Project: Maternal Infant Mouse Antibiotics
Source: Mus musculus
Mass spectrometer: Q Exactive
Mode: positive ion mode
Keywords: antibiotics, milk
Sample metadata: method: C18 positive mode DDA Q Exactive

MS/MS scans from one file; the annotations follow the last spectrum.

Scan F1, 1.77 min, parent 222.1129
Main peaks: m/z 58.066 [C3H8N+]	119.049 [C8H7O+]	178.123 [C11H16NO+ (loss of CO2)]	222.113 [C12H16NO3+ precursor]
Other peaks: m/z 59.073	60.081 [C3H10N+]	91.054 [C7H7+]	93.070 [C7H9+]	101.060 [C5H9O2+]	113.964	120.053	121.065 [C8H9O+]	135.044 [C8H7O2+ (loss of C4H9NO)]	137.964	141.959	155.975	156.983	163.039 [C9H7O3+ (loss of C3H9N)]	165.055 [C9H9O3+ (loss of C3H7N)]	177.957	179.126	200.972
Scan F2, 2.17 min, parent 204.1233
Main peaks: m/z 109.065 [C7H9O+ (loss of C2H9NO3)]	123.081 [C8H11O+ (loss of CH7NO3)]	138.055	144.066	169.086 [C9H13O3+ (loss of H2O + NH3)]
Other peaks: m/z 60.045	81.070 [C6H9+]	85.028 [C4H5O2+]	90.948	90.977	96.045	98.060	105.935	126.055	127.075 [C7H11O2+ (loss of C2H7NO2)]	128.951	139.059	141.091 [C8H13O2+ (loss of CH5NO2)]	163.940	168.066	186.076	187.097 [C9H15O4+ (loss of NH3)]
Scan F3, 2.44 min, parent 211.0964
Main peaks: m/z 105.034 [C7H5O+]	149.060 [C9H9O2+ (loss of C2H6O2)]
Other peaks: m/z 58.066	81.070	89.060	90.055	91.928	97.065	106.037	109.065 [C7H9O+]	111.081	114.066	135.081	150.063	151.039	163.823	168.077	177.962	179.804	192.102	195.123	211.095 [C11H15O4+ precursor]
Scan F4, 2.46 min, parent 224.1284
Main peaks: m/z 93.070 [C7H9+]	165.055 [C9H9O3+ (loss of C3H9N)]	224.128 [C12H18NO3+ precursor]
Other peaks: m/z 58.066 [C3H8N+]	60.081 [C3H10N+]	79.054 [C6H7+]	91.054 [C7H7+]	113.964	119.049 [C8H7O+]	121.065 [C8H9O+]	122.068	137.964	141.959	155.975	156.983	159.946	159.969	166.058	177.957	179.126	182.962	200.972
Scan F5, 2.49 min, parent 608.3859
Main peaks: m/z 89.060 [C4H9O2+ (*CCOCCO)]	133.086 [C6H13O3+ (*CCOCCOCCO)]
Other peaks: m/z 51.016	55.010	61.992	73.065 [C4H9O+]	84.025	87.044 [C4H7O2+]	93.951	106.127	175.148 [C13H19+]	177.112 [C8H17O4+ (*CCOCCOCCOCCO)]	222.102	239.169	242.927	374.034	588.130
Scan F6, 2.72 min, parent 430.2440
Main peaks: m/z 216.123 [C10H18NO4+]
Other peaks: m/z 81.070 [C6H9+]	84.081 [C5H10N+]	87.049	89.060 [C4H9O2+]	90.977	92.128	99.044 [C5H7O2+]	102.092 [C5H12NO+]	102.096	115.039 [C5H7O3+]	123.117 [C9H15+]	133.117	149.815	158.964	159.066 [C7H11O4+]	163.166	183.094	213.893	217.127	337.138	430.243 [C21H36NO8+ precursor]
Scan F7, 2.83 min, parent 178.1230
Main peaks: m/z 119.049 [C8H7O+ (loss of C3H9N)]	178.123 [C11H16NO+ precursor]
Other peaks: m/z 58.066 [C3H8N+]	59.050 [C3H7O+]	69.045	73.029	76.050	88.022	89.060	90.948	91.054 [C7H7+ (loss of C4H9NO)]	105.034 [C7H5O+ (loss of C4H11N)]	105.928	110.878	117.055	121.065 [C8H9O+ (loss of C3H7N)]	128.951	133.102 [C10H13+ (loss of CH3NO)]	136.874	150.027	155.975
Scan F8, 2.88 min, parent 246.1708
Main peaks: m/z 109.065 [C7H9O+]	124.087	169.086 [C9H13O3+ (loss of C3H11NO)]	193.122 [C12H17O2+ (loss of 2 H2O + NH3)]
Other peaks: m/z 81.070 [C6H9+]	85.029 [C4H5O2+]	97.065 [C6H9O+]	101.060 [C5H9O2+]	107.086 [C8H11+]	110.068	111.044 [C6H7O2+]	123.081 [C8H11O+]	123.117 [C9H15+]	135.080 [C9H11O+]	147.117 [C11H15+ (loss of CH9NO4)]	165.128 [C11H17O+ (loss of CH7NO3)]	170.089	175.112 [C12H15O+ (loss of H9NO3)]	183.138 [C11H19O2+ (loss of CH5NO2)]	211.133 [C12H19O3+ (loss of H2O + NH3)]	223.930	229.108

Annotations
F1 (222.1129): Composition C12H16NO3+; not identified further.
F2 (204.1233): Composition C9H18NO4+; not identified further.
F3 (211.0964): Likely formula C11H14O4 ([M+H]+, ion C11H15O4+).
Candidates for C11H14O4 [M+H]+, with the chance of each: 2-(2-Hydroxyethoxy)ethyl benzoate, O=C(OCCOCCO)c1ccccc1 0.56; something else 0.44
F4 (224.1284): Composition C12H18NO3+; not identified further.
F5 (608.3859): C26H54O14, seen as [M+NH4]+; assigned to HO-PEG13-OH, OCCOCCOCCOCCOCCOCCOCCOCCOCCOCCOCCOCCOCCO. Likely class: Organooxygen compounds.
Candidates for C26H54O14 [M+NH4]+, with the chance of each: HO-PEG13-OH, OCCOCCOCCOCCOCCOCCOCCOCCOCCOCCOCCOCCOCCO 0.94; something else 0.06
F6 (430.2440): Likely formula C21H35NO8 ([M+H]+, ion C21H36NO8+).
Candidates for C21H35NO8 [M+H]+, with the chance of each: COC(=O)CCC(=O)OCCN1C(C)(C)CC(OC(=O)CCC(=O)OC)CC1(C)C 0.56; something else 0.44
F7 (178.1230): Composition C11H16NO+; not identified further.
Candidates for C11H16NO [M]+, with the chance of each: trimethyl(phenacyl)azanium, C[N+](C)(C)CC(=O)c1ccccc1 0.32; something else 0.68
F8 (246.1708): Likely formula C12H20O4 ([M+NH4]+, ion C12H24NO4+).
